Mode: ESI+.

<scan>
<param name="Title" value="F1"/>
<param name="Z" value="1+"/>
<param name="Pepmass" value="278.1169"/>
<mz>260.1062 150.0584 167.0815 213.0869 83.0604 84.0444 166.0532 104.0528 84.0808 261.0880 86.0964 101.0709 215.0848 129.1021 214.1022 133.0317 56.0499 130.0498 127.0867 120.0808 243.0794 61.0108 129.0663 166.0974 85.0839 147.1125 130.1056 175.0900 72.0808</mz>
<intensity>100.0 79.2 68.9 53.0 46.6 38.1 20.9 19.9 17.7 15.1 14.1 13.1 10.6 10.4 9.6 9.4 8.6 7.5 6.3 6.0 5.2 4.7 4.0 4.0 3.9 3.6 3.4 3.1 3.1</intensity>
<assignment>"C10H18N3O3S+ (loss of H2O)" "C5H12NO2S+" "C8H11N2O2+" "C9H13N2O4+ (loss of CH7NS)" "C4H7N2+" "C4H6NO+" "C5H12NO3S+" "C4H10NS+" "C5H10N+" "" "C5H12N+" "C4H9N2O+" "C9H15N2O2S+ (loss of CH5NO2)" "C6H13N2O+" "" "C5H9O2S+" "C3H6N+" "C5H8NO3+" "C6H11N2O+" "C8H10N+" "C10H15N2O3S+ (loss of H2O + NH3)" "C2H5S+" "C5H9N2O2+" "" "" "" "" "" ""</assignment>
</scan>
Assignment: Ion formula C10H20N3O4S+; adduct and structure open. Likely class: Carboxylic acids and derivatives. Estimated probability 1.00. RT 98 s.

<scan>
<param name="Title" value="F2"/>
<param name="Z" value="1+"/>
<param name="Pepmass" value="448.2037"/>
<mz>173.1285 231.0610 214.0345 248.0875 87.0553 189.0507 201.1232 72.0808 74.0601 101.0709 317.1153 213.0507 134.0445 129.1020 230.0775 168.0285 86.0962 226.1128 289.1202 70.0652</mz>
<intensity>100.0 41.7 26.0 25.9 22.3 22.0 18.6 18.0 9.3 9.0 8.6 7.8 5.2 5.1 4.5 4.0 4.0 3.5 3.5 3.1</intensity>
<assignment>"C8H17N2O2+" "C8H11N2O6+" "C8H8NO6+" "C8H14N3O6+" "C3H7N2O+" "C6H9N2O5+" "C9H17N2O3+" "C4H10N+" "C3H8NO+" "C4H9N2O+" "" "C8H9N2O5+" "C4H8NO4+" "C6H13N2O+" "C8H12N3O5+" "C7H6NO4+" "C5H12N+" "" "" ""</assignment>
</scan>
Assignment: C17H30N5O9+; most likely C17H29N5O9 as [M+H]+. No structure assigned. Likely class: Polypeptides. Estimated probability 0.98. RT 96 s.

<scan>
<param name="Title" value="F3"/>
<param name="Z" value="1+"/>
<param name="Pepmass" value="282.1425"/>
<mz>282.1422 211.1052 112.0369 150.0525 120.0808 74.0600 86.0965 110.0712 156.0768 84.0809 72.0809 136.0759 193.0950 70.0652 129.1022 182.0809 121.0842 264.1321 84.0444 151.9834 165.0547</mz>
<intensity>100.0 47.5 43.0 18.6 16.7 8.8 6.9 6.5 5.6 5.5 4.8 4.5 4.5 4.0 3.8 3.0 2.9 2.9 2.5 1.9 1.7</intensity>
<assignment>"precursor" "C8H16N2NaO3+ (loss of C3H5NO)" "C3H7NNaO2+" "C6H9NNaO2+" "C8H10N+" "C3H8NO+" "C5H12N+" "C5H8N3+" "C6H10N3O2+" "C5H10N+" "C4H10N+" "C8H10NO+" "C8H14N2NaO2+ (loss of C3H7NO2)" "C4H8N+" "C6H13N2O+" "C9H12NO3+" "" "C11H19N3NaO3+ (loss of H2O)" "C4H6NO+" "" ""</assignment>
</scan>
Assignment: C11H21N3NaO4+; most likely C11H21N3O4 as [M+Na]+. No structure assigned. Estimated probability 0.94. RT 108 s.
Chance of each structure for C11H21N3O4 [M+Na]+: Val-Ala-Ala, CC(NC(=O)C(C)NC(=O)C(N)C(C)C)C(=O)O: 0.41 | Ala-Val-Ala, CC(N)C(=O)NC(C(=O)NC(C)C(=O)O)C(C)C: 0.05 | other: 0.54

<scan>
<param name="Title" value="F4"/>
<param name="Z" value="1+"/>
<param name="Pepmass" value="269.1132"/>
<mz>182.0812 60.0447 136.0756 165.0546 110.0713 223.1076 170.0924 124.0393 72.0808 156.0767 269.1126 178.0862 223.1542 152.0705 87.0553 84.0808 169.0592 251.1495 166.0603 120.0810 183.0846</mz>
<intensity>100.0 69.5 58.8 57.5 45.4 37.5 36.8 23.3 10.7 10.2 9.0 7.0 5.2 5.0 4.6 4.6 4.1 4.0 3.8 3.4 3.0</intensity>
<assignment>"C9H12NO3+ (loss of C3H5NO2)" "C2H6NO+" "C8H10NO+" "C9H9O3+" "" "C11H15N2O3+ (loss of CH2O2)" "" "" "" "" "precursor" "C10H12NO2+ (loss of C2H5NO3)" "" "" "C3H7N2O+" "" "" "" "" "" ""</assignment>
</scan>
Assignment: Formula C12H16N2O5, ion [M+H]+. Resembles Ser-Tyr (NC(CO)C(=O)NC(Cc1ccc(O)cc1)C(=O)O) but not peak for peak; possibly an isomer. RT 97 s.

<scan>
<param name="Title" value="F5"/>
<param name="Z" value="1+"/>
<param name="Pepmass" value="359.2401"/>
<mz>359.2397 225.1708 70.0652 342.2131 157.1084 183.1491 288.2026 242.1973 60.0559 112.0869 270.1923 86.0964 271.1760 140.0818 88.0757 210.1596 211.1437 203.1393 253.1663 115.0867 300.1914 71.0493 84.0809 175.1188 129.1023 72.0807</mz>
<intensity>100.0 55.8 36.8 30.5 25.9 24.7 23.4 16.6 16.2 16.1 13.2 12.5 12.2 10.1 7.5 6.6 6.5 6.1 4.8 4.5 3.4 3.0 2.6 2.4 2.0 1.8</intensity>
<assignment>"precursor" "C11H21N4O+" "C4H8N+" "C15H28N5O4+ (loss of NH3)" "C6H13N4O+" "C10H19N2O+" "C12H26N5O3+ (loss of C3H5NO)" "C11H24N5O+" "" "C5H10N3+" "C12H24N5O2+ (loss of C3H7NO2)" "C5H12N+" "C12H23N4O3+ (loss of C3H8N2O)" "C6H10N3O+" "C4H10NO+" "C11H20N3O+" "C11H19N2O2+" "C9H19N2O3+" "C12H21N4O2+" "C5H11N2O+" "C14H26N3O4+ (loss of CH5N3)" "C4H7O+" "C5H10N+" "C6H15N4O2+" "" ""</assignment>
</scan>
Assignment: C15H31N6O4+; most likely C15H30N6O4 as [M+H]+. No structure assigned. Estimated probability 0.96. RT 105 s.
Chance of each structure for C15H30N6O4 [M+H]+: Arg-Leu-Ala, CC(C)CC(NC(=O)C(N)CCCN=C(N)N)C(=O)NC(C)C(=O)O: 0.16 | Arg-Ile-Ala, CCC(C)C(NC(=O)C(N)CCCN=C(N)N)C(=O)NC(C)C(=O)O: 0.09 | other: 0.75

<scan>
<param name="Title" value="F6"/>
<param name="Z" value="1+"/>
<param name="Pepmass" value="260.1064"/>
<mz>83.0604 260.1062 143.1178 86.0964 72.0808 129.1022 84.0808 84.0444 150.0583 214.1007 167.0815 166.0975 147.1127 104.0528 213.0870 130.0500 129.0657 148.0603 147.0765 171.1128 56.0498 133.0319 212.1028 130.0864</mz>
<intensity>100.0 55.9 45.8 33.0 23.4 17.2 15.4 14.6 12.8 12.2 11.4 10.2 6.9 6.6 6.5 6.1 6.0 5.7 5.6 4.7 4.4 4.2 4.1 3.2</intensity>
<assignment>"C4H7N2+" "precursor" "C7H15N2O+" "C5H12N+" "C4H10N+" "C6H13N2O+" "C5H10N+" "C4H6NO+" "C5H12NO2S+" "C9H16N3OS+ (loss of CH2O2)" "C8H11N2O2+ (loss of C2H7NOS)" "C8H12N3O+ (loss of C2H6O2S)" "C6H15N2O2+" "C4H10NS+" "" "C5H8NO3+" "C5H9N2O2+" "" "C5H11N2O3+" "C8H15N2O2+ (loss of C2H3NOS)" "C3H6N+" "C5H9O2S+" "C9H14N3O3+ (loss of CH4S)" ""</assignment>
</scan>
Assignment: Ion formula C10H18N3O3S+; adduct and structure open. Estimated probability 0.94. RT 105 s.

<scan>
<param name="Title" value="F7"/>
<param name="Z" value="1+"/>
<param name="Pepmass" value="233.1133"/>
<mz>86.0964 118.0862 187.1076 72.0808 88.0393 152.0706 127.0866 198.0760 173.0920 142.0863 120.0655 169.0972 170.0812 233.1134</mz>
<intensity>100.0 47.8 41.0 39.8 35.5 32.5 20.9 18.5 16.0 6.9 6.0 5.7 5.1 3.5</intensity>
<assignment>"C5H12N+" "C5H12NO2+" "C8H15N2O3+ (loss of CH2O2)" "C4H10N+" "C3H6NO2+" "C8H10NO2+ (loss of CH7NO3)" "C6H11N2O+" "C9H12NO4+ (loss of H2O + NH3)" "C7H13N2O3+ (loss of C2H4O2)" "C7H12NO2+ (loss of C2H5NO3)" "" "C8H13N2O2+ (loss of CH2O2 + H2O)" "C8H12NO3+ (loss of CH5NO2)" "precursor"</assignment>
</scan>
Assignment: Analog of aspartylleucine (CC(C)CC(NC(=O)C(N)CC(=O)O)C(=O)O); mass difference -14.0157, -CH2. Likely C9H16N2O5, observed as [M+H]+. Probably one CH2 fewer (demethylated form or lower homolog); the site is not known. Treat the relationship as a lead only. RT 96 s.

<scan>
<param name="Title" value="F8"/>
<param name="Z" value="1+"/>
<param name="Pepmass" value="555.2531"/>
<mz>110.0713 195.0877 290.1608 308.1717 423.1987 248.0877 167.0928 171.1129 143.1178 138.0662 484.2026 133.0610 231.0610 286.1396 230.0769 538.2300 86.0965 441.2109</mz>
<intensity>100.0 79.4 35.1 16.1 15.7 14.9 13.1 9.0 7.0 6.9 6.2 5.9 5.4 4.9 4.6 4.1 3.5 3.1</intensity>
<assignment>"C5H8N3+" "C8H11N4O2+" "C14H20N5O2+" "C14H22N5O3+" "C18H27N6O6+" "C8H14N3O6+" "C7H11N4O+" "C8H15N2O2+" "C7H15N2O+" "C6H8N3O+" "" "C4H9N2O3+" "C8H11N2O6+" "C12H20N3O5+" "C8H12N3O5+" "" "" ""</assignment>
</scan>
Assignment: C22H35N8O9+; most likely C22H34N8O9 as [M+H]+. No structure assigned. Estimated probability 0.99. RT 101 s.
Chance of each structure for C22H34N8O9 [M+H]+: CC(C)CC(NC(=O)CNC(=O)C(N)Cc1cnc[nH]1)C(=O)NC(CC(=O)O)C(=O)NC(CC(N)=O)C(=O)O (in silico): 0.15 | other: 0.85

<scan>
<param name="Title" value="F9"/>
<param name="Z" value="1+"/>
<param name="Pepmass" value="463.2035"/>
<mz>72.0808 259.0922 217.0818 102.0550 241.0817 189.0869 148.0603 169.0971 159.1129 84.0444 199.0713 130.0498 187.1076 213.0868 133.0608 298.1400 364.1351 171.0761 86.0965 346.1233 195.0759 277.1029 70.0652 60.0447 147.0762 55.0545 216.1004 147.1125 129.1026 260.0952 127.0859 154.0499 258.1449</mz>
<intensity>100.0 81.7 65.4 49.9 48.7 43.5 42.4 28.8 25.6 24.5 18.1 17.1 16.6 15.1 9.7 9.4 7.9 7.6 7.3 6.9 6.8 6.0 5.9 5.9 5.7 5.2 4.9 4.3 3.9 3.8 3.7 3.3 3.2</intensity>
<assignment>"C4H10N+" "C10H15N2O6+" "C8H13N2O5+" "C4H8NO2+" "C10H13N2O5+" "C7H13N2O4+" "C5H10NO4+" "C8H13N2O2+" "C7H15N2O2+" "C4H6NO+" "C8H11N2O4+" "C5H8NO3+" "C8H15N2O3+" "C9H13N2O4+" "C4H9N2O3+" "C13H20N3O5+" "C13H22N3O9+ (loss of C5H9NO)" "C7H11N2O3+" "C5H12N+" "" "C9H11N2O3+" "C10H17N2O7+" "C4H8N+" "C2H6NO+" "C5H11N2O3+" "C4H7+" "" "C6H15N2O2+" "" "" "" "" ""</assignment>
</scan>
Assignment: C18H31N4O10+; most likely C18H30N4O10 as [M+H]+. No structure assigned. Estimated probability 1.00. RT 104 s.
Chance of each structure for C18H30N4O10 [M+H]+: CC(C)C(N)C(=O)NC(CO)C(=O)NC(CCC(=O)O)C(=O)NC(CCC(=O)O)C(=O)O (in silico): 0.18 | other: 0.82

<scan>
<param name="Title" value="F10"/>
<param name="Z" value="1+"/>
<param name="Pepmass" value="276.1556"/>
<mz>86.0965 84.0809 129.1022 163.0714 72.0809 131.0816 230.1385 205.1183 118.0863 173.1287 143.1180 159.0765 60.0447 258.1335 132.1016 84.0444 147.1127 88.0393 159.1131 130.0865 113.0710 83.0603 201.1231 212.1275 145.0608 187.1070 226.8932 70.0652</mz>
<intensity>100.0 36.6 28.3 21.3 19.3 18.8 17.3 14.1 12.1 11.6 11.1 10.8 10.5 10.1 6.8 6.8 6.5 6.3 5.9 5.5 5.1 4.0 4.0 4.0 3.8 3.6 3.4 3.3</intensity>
<assignment>"C5H12N+" "C5H10N+" "C6H13N2O+" "C5H11N2O4+" "C4H10N+" "C5H11N2O2+" "" "C8H17N2O4+ (loss of C3H5NO)" "C5H12NO2+" "C8H17N2O2+" "C7H15N2O+" "C6H11N2O3+" "C2H6NO+" "" "C6H14NO2+" "C4H6NO+" "C6H15N2O2+" "C3H6NO2+" "C7H15N2O2+" "C6H12NO2+" "C5H9N2O+" "C4H7N2+" "" "" "" "" "" ""</assignment>
</scan>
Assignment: C11H22N3O5+; most likely C11H21N3O5 as [M+H]+. No structure assigned. Estimated probability 0.98. RT 107 s.

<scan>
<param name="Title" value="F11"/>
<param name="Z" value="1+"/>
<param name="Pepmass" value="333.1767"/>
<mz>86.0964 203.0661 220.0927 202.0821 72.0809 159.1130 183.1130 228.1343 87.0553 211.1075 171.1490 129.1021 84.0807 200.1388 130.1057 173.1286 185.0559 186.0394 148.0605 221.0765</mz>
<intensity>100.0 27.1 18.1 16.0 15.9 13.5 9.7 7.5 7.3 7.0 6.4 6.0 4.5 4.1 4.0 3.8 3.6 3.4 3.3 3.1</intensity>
<assignment>"C5H12N+" "C7H11N2O5+" "C7H14N3O5+" "C7H12N3O4+" "C4H10N+" "C7H15N2O2+" "C9H15N2O2+" "C10H18N3O3+" "C3H7N2O+" "C10H15N2O3+" "C9H19N2O+" "C6H13N2O+" "C5H10N+" "C9H18N3O2+" "" "" "" "" "" ""</assignment>
</scan>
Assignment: C13H25N4O6+; most likely C13H24N4O6 as [M+H]+. No structure assigned. Estimated probability 0.98. RT 99 s.

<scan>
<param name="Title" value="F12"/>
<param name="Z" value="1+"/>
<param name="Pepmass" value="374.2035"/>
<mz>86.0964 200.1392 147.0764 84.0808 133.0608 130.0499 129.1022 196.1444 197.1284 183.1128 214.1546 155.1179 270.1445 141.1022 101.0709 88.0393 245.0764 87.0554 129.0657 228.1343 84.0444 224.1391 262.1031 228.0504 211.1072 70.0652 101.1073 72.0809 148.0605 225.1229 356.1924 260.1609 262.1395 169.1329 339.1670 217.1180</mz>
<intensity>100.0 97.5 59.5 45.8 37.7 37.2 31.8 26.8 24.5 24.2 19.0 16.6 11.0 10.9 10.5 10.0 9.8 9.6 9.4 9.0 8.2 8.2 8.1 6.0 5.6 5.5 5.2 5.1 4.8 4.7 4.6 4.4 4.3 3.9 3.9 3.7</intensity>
<assignment>"C5H12N+" "C9H18N3O2+" "C5H11N2O3+" "C5H10N+" "C4H9N2O3+" "C5H8NO3+" "C6H13N2O+" "C10H18N3O+" "C10H17N2O2+" "C9H15N2O2+" "C10H20N3O2+" "C8H15N2O+" "C12H20N3O4+" "C7H13N2O+" "C4H9N2O+" "C3H6NO2+" "C9H13N2O6+" "C3H7N2O+" "C5H9N2O2+" "C10H18N3O3+" "C4H6NO+" "C11H18N3O2+" "C9H16N3O6+" "C9H10NO6+" "C10H15N2O3+" "C4H8N+" "C5H13N2+" "C4H10N+" "C5H10NO4+" "C11H17N2O3+" "C15H26N5O5+ (loss of H2O)" "C11H22N3O4+" "C10H20N3O5+" "" "" ""</assignment>
</scan>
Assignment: C15H28N5O6+; most likely C15H27N5O6 as [M+H]+. No structure assigned. Likely class: Polypeptides. Estimated probability 0.95. RT 98 s.

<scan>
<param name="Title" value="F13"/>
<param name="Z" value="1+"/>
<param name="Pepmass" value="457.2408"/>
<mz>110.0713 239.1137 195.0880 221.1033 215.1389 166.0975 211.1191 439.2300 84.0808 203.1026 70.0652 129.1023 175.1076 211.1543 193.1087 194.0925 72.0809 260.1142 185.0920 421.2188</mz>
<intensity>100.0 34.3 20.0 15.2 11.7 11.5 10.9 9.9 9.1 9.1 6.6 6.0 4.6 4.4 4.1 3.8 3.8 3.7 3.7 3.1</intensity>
<assignment>"C5H8N3+" "C10H15N4O3+" "C8H11N4O2+" "C10H13N4O2+" "C10H19N2O3+" "C8H12N3O+" "C9H15N4O2+" "C19H31N6O6+ (loss of H2O)" "C5H10N+" "C8H15N2O4+" "C4H8N+" "C6H13N2O+" "C7H15N2O3+" "" "C9H13N4O+" "" "" "" "" ""</assignment>
</scan>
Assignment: C19H33N6O7+; most likely C19H32N6O7 as [M+H]+. No structure assigned. Estimated probability 0.99. RT 106 s.
Chance of each structure for C19H32N6O7 [M+H]+: CC(C)C(NC(=O)C(NC(=O)C(NC(=O)C(N)Cc1cnc[nH]1)C(C)O)C(C)O)C(=O)O (in silico): 0.20 | other: 0.80

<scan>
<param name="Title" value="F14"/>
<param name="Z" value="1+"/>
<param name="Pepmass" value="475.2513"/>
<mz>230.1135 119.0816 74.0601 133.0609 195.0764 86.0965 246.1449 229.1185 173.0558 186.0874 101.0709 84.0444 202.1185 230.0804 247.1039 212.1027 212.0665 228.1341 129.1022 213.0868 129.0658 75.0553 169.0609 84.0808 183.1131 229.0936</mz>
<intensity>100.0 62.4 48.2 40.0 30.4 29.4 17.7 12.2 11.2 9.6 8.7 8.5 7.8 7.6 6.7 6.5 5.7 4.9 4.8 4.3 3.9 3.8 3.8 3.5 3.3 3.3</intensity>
<assignment>"C9H16N3O4+" "C4H11N2O2+" "C3H8NO+" "C4H9N2O3+" "C9H11N2O3+" "C5H12N+" "C10H20N3O4+" "C10H17N2O4+" "C6H9N2O4+" "C7H12N3O3+" "C4H9N2O+" "C4H6NO+" "C8H16N3O3+" "C13H12NO3+" "C8H15N4O5+" "C9H14N3O3+" "C8H10N3O4+" "C10H18N3O3+" "C6H13N2O+" "C9H13N2O4+" "" "" "" "" "" ""</assignment>
</scan>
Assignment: Ion formula C19H35N6O8+; adduct and structure open. Estimated probability 1.00. RT 107 s.

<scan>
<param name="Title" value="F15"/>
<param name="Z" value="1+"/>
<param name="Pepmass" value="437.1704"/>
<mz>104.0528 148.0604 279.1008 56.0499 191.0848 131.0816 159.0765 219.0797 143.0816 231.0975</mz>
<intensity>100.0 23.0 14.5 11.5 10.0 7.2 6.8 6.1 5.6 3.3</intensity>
<assignment>"C4H10NS+" "C5H10NO4+" "C10H19N2O5S+" "C3H6N+" "" "C5H11N2O2+" "C6H11N2O3+" "" "C6H11N2O2+" ""</assignment>
</scan>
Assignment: C16H29N4O8S+; most likely C16H28N4O8S as [M+H]+. No structure assigned. Estimated probability 1.00. RT 106 s.
Chance of each structure for C16H28N4O8S [M+H]+: CSCCC(NC(=O)C(CO)NC(=O)C(C)N)C(=O)NC(CCC(=O)O)C(=O)O (in silico): 0.17 | other: 0.83

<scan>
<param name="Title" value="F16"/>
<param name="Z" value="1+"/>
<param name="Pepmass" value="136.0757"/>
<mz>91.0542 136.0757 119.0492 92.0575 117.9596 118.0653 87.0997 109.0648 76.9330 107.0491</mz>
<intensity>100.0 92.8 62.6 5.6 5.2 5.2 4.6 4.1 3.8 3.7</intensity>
<assignment>"C7H7+ (loss of CH3NO)" "precursor" "C8H7O+ (loss of NH3)" "" "" "C8H8N+ (loss of H2O)" "" "C7H9O+ (loss of HCN)" "" ""</assignment>
</scan>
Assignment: Ion formula C8H10NO+; adduct and structure open. Possibly formed in the source. Estimated probability 1.00. RT 99 s.

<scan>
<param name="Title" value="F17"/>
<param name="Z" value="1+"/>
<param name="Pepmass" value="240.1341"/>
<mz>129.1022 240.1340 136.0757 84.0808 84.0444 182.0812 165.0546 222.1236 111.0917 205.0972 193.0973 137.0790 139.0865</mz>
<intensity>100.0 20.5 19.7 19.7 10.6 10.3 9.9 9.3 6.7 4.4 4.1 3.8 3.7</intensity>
<assignment>"C6H13N2O+" "precursor" "C8H10NO+" "C5H10N+" "C4H6NO+" "C9H12NO3+ (loss of C2H6N2)" "C9H9O3+ (loss of C2H9N3)" "C11H16N3O2+ (loss of H2O)" "C6H11N2+" "C11H13N2O2+ (loss of H2O + NH3)" "C10H13N2O2+ (loss of CH5NO)" "" ""</assignment>
</scan>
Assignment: Ion formula C11H18N3O3+; adduct and structure open. Estimated probability 0.91. RT 99 s.

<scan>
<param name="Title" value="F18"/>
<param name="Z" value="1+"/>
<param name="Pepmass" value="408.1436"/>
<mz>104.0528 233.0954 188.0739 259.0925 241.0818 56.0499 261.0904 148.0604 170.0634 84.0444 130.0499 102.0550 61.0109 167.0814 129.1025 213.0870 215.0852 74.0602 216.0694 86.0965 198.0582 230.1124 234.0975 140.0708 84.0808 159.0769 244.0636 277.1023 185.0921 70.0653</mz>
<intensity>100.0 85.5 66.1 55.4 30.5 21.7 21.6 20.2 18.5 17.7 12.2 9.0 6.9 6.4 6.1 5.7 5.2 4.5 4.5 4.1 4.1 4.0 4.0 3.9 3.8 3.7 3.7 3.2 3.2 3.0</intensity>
<assignment>"C4H10NS+" "C9H17N2O3S+" "C8H14NO2S+" "C10H15N2O6+" "C10H13N2O5+" "C3H6N+" "C10H17N2O4S+" "C5H10NO4+" "C8H12NOS+" "C4H6NO+" "C5H8NO3+" "C4H8NO2+" "C2H5S+" "C8H11N2O2+" "C6H13N2O+" "C9H13N2O4+" "C9H15N2O2S+" "C3H8NO+" "C9H14NO3S+" "C5H12N+" "C9H12NO2S+" "" "" "" "" "" "" "" "" ""</assignment>
</scan>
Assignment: C15H26N3O8S+; most likely C15H25N3O8S as [M+H]+. No structure assigned. Estimated probability 1.00. RT 99 s.
Chance of each structure for C15H25N3O8S [M+H]+: Met-Glu-Glu, CSCCC(N)C(=O)NC(CCC(=O)O)C(=O)NC(CCC(=O)O)C(=O)O: 0.45 | other: 0.55

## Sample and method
Species named by the depositors: Mammalia
MS platform: Q Exactive
Sample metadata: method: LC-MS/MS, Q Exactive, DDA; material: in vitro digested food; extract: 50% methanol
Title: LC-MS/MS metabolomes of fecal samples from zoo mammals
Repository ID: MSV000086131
